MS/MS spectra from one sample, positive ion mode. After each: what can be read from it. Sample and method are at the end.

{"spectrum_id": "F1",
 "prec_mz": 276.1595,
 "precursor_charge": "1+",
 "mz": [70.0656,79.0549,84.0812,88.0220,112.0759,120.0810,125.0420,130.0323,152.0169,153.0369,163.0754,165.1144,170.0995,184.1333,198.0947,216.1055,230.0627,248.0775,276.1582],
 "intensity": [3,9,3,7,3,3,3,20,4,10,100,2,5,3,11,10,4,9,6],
 "label": ["","C6H7+ loss of C10H15NO3","","","","","","","","","C10H11O2+ loss of C6H11NO","","","","","","","","precursor"]}
Interpretation: Ion formula C16H22NO3+; adduct and structure open. (p = 0.91). Retention 6.3 min.

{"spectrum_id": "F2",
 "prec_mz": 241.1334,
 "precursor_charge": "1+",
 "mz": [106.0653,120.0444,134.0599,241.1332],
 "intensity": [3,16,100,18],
 "label": ["","C7H6NO+ loss of C8H11N","C8H8NO+ loss of C7H9N","precursor"]}
Interpretation: Likely formula C15H16N2O ([M+H]+, ion C15H17N2O+). Class: Benzene and substituted derivatives. (p = 0.96). Retention 6.5 min.
Structure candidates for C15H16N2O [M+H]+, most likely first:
  bis[4-(methylamino)phenyl]methanone, CNc1ccc(C(=O)c2ccc(NC)cc2)cc1 (46%)
  1,3-Dimethyl-1,3-diphenylurea, CN(C(=O)N(C)c1ccccc1)c1ccccc1 (4%)
  none of these (50%)

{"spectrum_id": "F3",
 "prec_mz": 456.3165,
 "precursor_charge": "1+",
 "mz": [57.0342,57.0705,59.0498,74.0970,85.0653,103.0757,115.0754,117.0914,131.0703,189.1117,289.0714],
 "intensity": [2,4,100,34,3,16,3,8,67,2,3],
 "label": ["","","C3H7O+","","","C5H11O2+","","C6H13O2+","C6H11O3+","",""]}
Interpretation: Ion formula C21H46NO9+; adduct and structure open. (p = 0.97). Retention 6.5 min.

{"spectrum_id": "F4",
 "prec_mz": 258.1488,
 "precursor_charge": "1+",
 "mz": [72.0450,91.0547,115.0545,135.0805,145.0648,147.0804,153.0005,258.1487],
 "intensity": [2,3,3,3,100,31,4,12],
 "label": ["","","","","C10H9O+ loss of C6H11NO","C10H11O+ loss of C6H9NO","","precursor"]}
Interpretation: Ion formula C16H20NO2+; adduct and structure open. (p = 0.98). Retention 6.4 min.

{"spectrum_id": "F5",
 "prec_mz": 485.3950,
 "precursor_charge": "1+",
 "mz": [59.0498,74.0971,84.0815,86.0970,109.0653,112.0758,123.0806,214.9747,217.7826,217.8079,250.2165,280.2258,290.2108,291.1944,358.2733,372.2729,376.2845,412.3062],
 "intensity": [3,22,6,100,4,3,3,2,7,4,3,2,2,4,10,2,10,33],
 "label": ["","C4H12N+","C5H10N+","C5H12N+","C7H9O+","","","","","","","","","","","","","C23H42NO5+ loss of C4H11N"]}
Interpretation: Formula only (level 4): ion C27H53N2O5+; adduct uncertain. Retention 6.5 min.

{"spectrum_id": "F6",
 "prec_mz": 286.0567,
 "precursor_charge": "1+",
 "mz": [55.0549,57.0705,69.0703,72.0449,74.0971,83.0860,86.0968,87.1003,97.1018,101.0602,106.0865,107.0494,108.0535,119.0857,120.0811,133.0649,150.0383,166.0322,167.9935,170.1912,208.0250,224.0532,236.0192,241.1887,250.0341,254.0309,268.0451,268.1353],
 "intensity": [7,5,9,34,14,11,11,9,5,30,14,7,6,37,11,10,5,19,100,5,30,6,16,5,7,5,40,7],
 "label": ["C4H7+","C4H9+","C5H9+","C3H6NO+","C4H12N+","C6H11+","C5H12N+ loss of C7H4O3S2","","C7H13+ loss of C5H3NO3S2","C5H9O2+ loss of C7H7NOS2","C4H12NO2+ loss of C8H4OS2","C7H7O+ loss of C5H9NO2S2","","C9H11+ loss of C3H5NO3S2","C8H10N+ loss of C4H6O3S2","C9H9O+ loss of C3H7NO2S2","C8H8NS+ loss of C4H8O3S","C8H8NOS+ loss of C4H8O2S","C7H6NS2+ loss of C5H10O3","","C10H10NS2+ loss of C2H6O3","","","","","C11H12NO2S2+ loss of CH4O","",""]}
Interpretation: Ion formula C12H16NO3S2+; adduct and structure open. Another ion of the same compound would help confirm this. (p = 0.94). Retention 6.5 min.

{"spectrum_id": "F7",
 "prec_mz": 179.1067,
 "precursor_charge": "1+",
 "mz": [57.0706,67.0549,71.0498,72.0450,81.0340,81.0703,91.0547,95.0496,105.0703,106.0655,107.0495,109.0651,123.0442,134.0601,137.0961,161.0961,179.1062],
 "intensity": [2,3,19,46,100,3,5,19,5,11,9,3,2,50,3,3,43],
 "label": ["","","C4H7O+ loss of C7H8O","","C5H5O+ loss of C6H10O","","C7H7+ loss of C4H8O2","C6H7O+ loss of C5H8O","C8H9+ loss of C3H6O2","","C7H7O+ loss of C4H8O","","","","","","precursor"]}
Interpretation: Ion formula C11H15O2+; adduct and structure open. (p = 1.00). Retention 6.3 min.

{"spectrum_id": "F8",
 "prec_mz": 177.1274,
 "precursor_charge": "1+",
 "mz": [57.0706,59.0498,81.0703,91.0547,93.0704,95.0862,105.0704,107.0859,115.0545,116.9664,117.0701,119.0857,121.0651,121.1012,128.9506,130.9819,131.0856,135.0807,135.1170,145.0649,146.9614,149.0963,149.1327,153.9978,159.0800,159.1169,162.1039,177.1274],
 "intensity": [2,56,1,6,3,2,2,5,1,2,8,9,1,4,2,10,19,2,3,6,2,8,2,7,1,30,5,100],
 "label": ["","C3H7O+ loss of C9H10","","C7H7+ loss of C5H10O","C7H9+ loss of C5H8O","","","C8H11+ loss of C4H6O","","","C9H9+ loss of C3H8O","C9H11+ loss of C3H6O","","C9H13+ loss of C3H4O","","","C10H11+ loss of C2H6O","","C10H15+ loss of C2H2O","","","C10H13O+ loss of C2H4","","","","C12H15+ loss of H2O","","precursor"]}
Interpretation: Likely formula C12H16O ([M+H]+, ion C12H17O+). (p = 0.94). Retention 6.5 min.

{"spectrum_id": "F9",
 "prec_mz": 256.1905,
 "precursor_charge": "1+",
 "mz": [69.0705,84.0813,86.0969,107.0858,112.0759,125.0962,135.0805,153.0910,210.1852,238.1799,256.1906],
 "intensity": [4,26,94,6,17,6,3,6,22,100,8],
 "label": ["C5H9+ loss of C9H17NO3","C5H10N+ loss of C9H16O3","C5H12N+ loss of C9H14O3","C8H11+ loss of C6H15NO3","C6H10NO+ loss of C8H16O2","C8H13O+ loss of C6H13NO2","","C9H13O2+ loss of C5H13NO","C13H24NO+ loss of CH2O2","C14H24NO2+ loss of H2O","precursor"]}
Interpretation: Likely formula C14H25NO3 ([M+H]+, ion C14H26NO3+). (p = 0.98). Retention 6.5 min.
Structure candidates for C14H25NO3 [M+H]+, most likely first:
  O=C(O)CCCCCCCC(=O)N1CCCCC1 (in silico) (20%)
  none of these (80%)

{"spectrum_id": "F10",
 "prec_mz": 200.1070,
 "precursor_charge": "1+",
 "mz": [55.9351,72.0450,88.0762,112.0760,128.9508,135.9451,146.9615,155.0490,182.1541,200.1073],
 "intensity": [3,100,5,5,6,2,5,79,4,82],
 "label": ["","C3H6NO+ loss of C10H8","","C6H10NO+ loss of C7H4","","","","C11H7O+ loss of C2H7N","","precursor"]}
Interpretation: Likely formula C13H13NO ([M+H]+, ion C13H14NO+). (p = 0.99). Retention 6.5 min.

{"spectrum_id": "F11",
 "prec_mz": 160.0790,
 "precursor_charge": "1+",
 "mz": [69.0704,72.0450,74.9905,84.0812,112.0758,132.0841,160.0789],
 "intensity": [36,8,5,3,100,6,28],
 "label": ["C5H9+ loss of C2H5NOS","C3H6NO+ loss of C4H8S","C2H3OS+ loss of C5H11N","","C6H10NO+ loss of CH4S","C6H14NS+ loss of CO","precursor"]}
Interpretation: Ion formula C7H14NOS+; adduct and structure open. (p = 1.00). Retention 6.5 min.

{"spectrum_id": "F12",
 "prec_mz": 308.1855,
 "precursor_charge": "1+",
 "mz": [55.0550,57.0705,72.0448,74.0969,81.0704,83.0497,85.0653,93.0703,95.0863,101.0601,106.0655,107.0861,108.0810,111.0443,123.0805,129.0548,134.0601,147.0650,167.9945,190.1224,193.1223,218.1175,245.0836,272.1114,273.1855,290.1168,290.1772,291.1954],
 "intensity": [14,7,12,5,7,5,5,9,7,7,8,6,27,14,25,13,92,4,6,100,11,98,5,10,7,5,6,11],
 "label": ["C4H7+","C4H9+","C3H6NO+","C4H12N+","C6H9+","C5H7O+","C5H9O+","C7H9+","C7H11+","C5H9O2+","C7H8N+","C8H11+","C7H10N+","C6H7O2+ loss of C11H19NO2","C8H11O+ loss of C9H15NO3","C6H9O3+ loss of C11H17NO","C8H8NO+ loss of C9H18O3","C6H11O4+ loss of C11H15N","","C12H16NO+ loss of C5H10O3","C12H17O2+ loss of C5H9NO2","C13H16NO2+ loss of C4H10O2","","","","","",""]}
Interpretation: Likely formula C17H25NO4 ([M+H]+, ion C17H26NO4+). (p = 0.95). Retention 6.4 min.

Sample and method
Acquired on: Q Exactive HF
Preparation in this study: Culture supernatant extracted by solid phase extraction (PPL); untargeted LC-MS/MS on Q Exactive HF.
Extract: solid phase extraction (PPL)
Material: culture supernatant
Data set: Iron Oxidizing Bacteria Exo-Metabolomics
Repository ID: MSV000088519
